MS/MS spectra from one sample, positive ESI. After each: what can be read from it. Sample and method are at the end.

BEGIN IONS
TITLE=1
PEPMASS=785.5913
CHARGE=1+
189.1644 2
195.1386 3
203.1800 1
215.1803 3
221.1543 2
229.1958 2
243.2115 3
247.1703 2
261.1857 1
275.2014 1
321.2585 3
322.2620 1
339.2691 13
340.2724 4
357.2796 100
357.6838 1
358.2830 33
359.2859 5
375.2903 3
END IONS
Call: Ion formula C48H81O8+; adduct and structure open. (p = 1.00). It comes off at 21.2 min.
Peak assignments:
  357.2796: C24H37O2+
  339.2691: C24H35O+

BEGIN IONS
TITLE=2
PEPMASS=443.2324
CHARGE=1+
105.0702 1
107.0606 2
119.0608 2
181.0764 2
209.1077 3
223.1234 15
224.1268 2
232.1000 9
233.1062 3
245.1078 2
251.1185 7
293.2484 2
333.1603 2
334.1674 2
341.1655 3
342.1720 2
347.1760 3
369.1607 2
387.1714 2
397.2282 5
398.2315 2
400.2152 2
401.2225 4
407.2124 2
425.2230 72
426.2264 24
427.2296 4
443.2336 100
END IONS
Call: Ion formula C28H31N2O3+; adduct and structure open. (p = 1.00). It comes off at 20.8 min.
Peak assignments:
  443.2336: C28H31N2O3+ precursor
  425.2230: C28H29N2O2+ loss of H2O
  401.2225: C26H29N2O2+ loss of C2H2O
  397.2282: C27H29N2O+ loss of CH2O2
  341.1655: C23H21N2O+ loss of C5H10O2
  251.1185: C16H15N2O+ loss of C12H16O2
  232.1000: C16H12N2+•
  223.1234: C15H15N2+

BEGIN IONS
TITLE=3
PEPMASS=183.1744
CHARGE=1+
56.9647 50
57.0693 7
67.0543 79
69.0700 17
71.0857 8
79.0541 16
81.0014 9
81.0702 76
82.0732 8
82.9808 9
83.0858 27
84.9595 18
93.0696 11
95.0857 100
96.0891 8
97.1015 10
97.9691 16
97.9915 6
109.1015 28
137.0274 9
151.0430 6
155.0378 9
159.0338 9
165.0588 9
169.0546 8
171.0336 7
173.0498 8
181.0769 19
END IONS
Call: Likely formula C12H22O ([M+H]+, ion C12H23O+). (p = 0.97). It comes off at 21.5 min.
Peak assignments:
  109.1015: C8H13+ loss of C4H10O
  97.1015: C7H13+ loss of C5H10O
  95.0857: C7H11+ loss of C5H12O
  93.0696: C7H9+ loss of C5H14O
  83.0858: C6H11+ loss of C6H12O
  81.0702: C6H9+ loss of C6H14O
  79.0541: C6H7+ loss of C6H16O
  71.0857: C5H11+ loss of C7H12O
  69.0700: C5H9+ loss of C7H14O
  67.0543: C5H7+ loss of C7H16O
  57.0693: C4H9+ loss of C8H14O

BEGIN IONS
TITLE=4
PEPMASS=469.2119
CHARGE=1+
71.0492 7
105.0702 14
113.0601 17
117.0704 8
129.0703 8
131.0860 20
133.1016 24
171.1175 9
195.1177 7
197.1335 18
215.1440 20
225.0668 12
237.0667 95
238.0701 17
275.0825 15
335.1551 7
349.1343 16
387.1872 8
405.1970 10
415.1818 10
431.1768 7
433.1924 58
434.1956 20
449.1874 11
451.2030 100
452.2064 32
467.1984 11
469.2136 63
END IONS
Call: Ion formula C29H29N2O4+; adduct and structure open. (p = 0.94). It comes off at 21.5 min.
Peak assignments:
  469.2136: C29H29N2O4+ precursor
  451.2030: C29H27N2O3+ loss of H2O
  433.1924: C29H25N2O2+ loss of 2 H2O
  415.1818: C29H23N2O+ loss of 3 H2O
  405.1970: C28H25N2O+ loss of CH2O2 + H2O
  387.1872: C28H23N2+ loss of CH6O4
  349.1343: C24H17N2O+ loss of C5H12O3
  335.1551: C24H19N2+ loss of C5H10O4
  275.0825: C17H11N2O2+ loss of C12H18O2
  237.0667: C14H9N2O2+
  225.0668: C13H9N2O2+
  215.1440: C15H19O+
  197.1335: C15H17+
  195.1177: C15H15+
  171.1175: C13H15+
  133.1016: C10H13+
  131.0860: C10H11+
  129.0703: C10H9+
  117.0704: C9H9+
  113.0601: C6H9O2+
  105.0702: C8H9+
  71.0492: C4H7O+

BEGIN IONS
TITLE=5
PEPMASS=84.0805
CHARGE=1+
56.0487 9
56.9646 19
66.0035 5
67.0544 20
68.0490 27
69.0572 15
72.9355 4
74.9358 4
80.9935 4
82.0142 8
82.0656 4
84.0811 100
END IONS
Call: Ion formula C5H10N+; adduct and structure open. (p = 1.00). It comes off at 20.7 min.
Possible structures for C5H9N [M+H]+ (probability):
  1-Piperideine, C1=NCCCC1 0.11
  2,2,3-trimethylazirine, CC1=NC1(C)C 0.10
  other 0.79
Peak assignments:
  84.0811: C5H10N+ precursor
  68.0490: C4H6N+ loss of CH4
  67.0544: C5H7+ loss of NH3
  56.0487: C3H6N+ loss of C2H4

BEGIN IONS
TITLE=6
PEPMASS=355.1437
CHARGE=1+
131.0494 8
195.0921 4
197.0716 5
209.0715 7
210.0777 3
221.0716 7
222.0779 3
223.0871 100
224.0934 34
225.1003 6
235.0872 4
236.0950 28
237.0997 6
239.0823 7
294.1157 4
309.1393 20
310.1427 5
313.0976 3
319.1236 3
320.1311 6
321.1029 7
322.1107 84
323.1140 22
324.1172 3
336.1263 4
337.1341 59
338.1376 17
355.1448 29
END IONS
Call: Ion formula C23H19N2O2+; adduct and structure open. (p = 0.97). It comes off at 21.0 min.
Peak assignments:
  355.1448: C23H19N2O2+ precursor
  337.1341: C23H17N2O+ loss of H2O
  322.1107: C22H14N2O+•
  321.1029: C22H13N2O+ loss of CH6O
  309.1393: C22H17N2+ loss of CH2O2
  239.0823: C14H11N2O2+ loss of C9H8
  236.0950: C15H12N2O+•
  223.0871: C14H11N2O+ loss of C9H8O
  221.0716: C14H9N2O+ loss of C9H10O
  209.0715: C13H9N2O+ loss of C10H10O
  197.0716: C12H9N2O+ loss of C11H10O
  195.0921: C13H11N2+ loss of C10H8O2
  131.0494: C9H7O+

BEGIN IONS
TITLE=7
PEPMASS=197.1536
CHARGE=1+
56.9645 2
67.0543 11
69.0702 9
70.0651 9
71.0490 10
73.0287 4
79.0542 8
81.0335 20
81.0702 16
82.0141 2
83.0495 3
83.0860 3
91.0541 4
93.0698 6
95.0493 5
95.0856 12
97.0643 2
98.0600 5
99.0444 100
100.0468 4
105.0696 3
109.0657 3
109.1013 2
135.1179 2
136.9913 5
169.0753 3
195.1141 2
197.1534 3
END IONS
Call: Likely formula C12H20O2 ([M+H]+, ion C12H21O2+). (p = 0.94). It comes off at 21.6 min.
Peak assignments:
  197.1534: C12H21O2+ precursor
  99.0444: C5H7O2+ loss of C7H14
  95.0856: C7H11+ loss of C5H10O2
  95.0493: C6H7O+ loss of C6H14O
  93.0698: C7H9+ loss of C5H12O2
  81.0702: C6H9+ loss of C6H12O2
  81.0335: C5H5O+ loss of C7H16O
  79.0542: C6H7+ loss of C6H14O2
  71.0490: C4H7O+ loss of C8H14O
  69.0702: C5H9+ loss of C7H12O2
  67.0543: C5H7+ loss of C7H14O2

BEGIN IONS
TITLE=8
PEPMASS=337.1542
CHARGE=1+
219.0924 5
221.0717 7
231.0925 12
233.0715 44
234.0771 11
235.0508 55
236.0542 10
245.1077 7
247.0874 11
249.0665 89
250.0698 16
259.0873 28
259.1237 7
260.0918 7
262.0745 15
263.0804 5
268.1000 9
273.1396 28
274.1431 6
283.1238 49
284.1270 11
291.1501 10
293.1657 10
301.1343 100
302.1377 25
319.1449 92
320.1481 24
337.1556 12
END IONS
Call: Likely formula C20H20N2O3 ([M+H]+, ion C20H21N2O3+). (p = 0.99). It comes off at 21.3 min.
Peak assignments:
  337.1556: C20H21N2O3+ precursor
  319.1449: C20H19N2O2+ loss of H2O
  301.1343: C20H17N2O+ loss of 2 H2O
  293.1657: C19H21N2O+ loss of CO2
  291.1501: C19H19N2O+ loss of CH2O2
  283.1238: C20H15N2+ loss of 3 H2O
  273.1396: C19H17N2+ loss of CH2O2 + H2O
  262.0745: C16H10N2O2+•
  259.1237: C18H15N2+ loss of C2H6O3
  259.0873: C17H11N2O+ loss of C3H10O2
  249.0665: C15H9N2O2+ loss of C5H12O
  247.0874: C16H11N2O+ loss of C4H10O2
  245.1077: C17H13N2+ loss of C3H8O3
  233.0715: C15H9N2O+ loss of C5H12O2
  231.0925: C16H11N2+ loss of C4H10O3
  221.0717: C14H9N2O+ loss of C6H12O2
  219.0924: C15H11N2+ loss of C5H10O3

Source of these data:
Organism or sample type: Pseudomonas aurantiaca
MS platform: maXis
Preparation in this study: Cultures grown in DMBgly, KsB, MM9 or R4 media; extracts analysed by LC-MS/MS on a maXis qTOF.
Medium: KsB
Strain: PB-St2
Study: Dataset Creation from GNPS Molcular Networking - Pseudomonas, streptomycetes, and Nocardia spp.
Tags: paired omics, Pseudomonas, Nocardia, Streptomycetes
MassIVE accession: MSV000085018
